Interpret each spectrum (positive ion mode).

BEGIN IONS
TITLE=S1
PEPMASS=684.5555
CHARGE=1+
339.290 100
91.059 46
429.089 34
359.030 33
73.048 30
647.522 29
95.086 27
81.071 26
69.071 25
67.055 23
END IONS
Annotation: diacylglycerol; DG 18:1_22:6; C43H70O5; [M+NH4]+. Retention 13.3 min.
Assigned peaks: 67.055 C5H7+; 69.071 C5H9+; 81.071 C6H9+; 95.086 C7H11+; 339.290 C21H39O3+

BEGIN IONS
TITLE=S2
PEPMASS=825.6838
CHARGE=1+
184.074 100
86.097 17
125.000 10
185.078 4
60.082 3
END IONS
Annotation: Ion formula C48H94N2O6P+; adduct and structure open. (p = 0.99). Retention 13.8 min.
Assigned peaks: 86.097 C5H12N+; 184.074 C5H15NO4P+

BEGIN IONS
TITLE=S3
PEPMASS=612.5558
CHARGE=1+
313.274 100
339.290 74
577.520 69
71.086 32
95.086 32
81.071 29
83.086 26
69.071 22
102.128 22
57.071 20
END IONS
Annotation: Ion formula C37H74NO5+; adduct and structure open. Class: Glycerolipids. (p = 1.00). Retention 14.1 min.
Assigned peaks: 57.071 C4H9+; 69.071 C5H9+; 71.086 C5H11+; 81.071 C6H9+; 83.086 C6H11+; 95.086 C7H11+; 313.274 C19H37O3+; 339.290 C21H39O3+; 577.520 C37H69O4+ (loss of H2O + NH3)

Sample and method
Sample origin: Homo sapiens
MS platform: Q-Exactive
Preparation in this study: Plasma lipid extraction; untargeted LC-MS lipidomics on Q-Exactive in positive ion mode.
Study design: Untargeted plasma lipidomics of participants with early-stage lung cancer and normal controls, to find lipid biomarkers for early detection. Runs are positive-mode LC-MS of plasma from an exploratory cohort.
Material: plasma
Method: positive mode LC-MS, Q-Exactive
Clinical group: normal control
Data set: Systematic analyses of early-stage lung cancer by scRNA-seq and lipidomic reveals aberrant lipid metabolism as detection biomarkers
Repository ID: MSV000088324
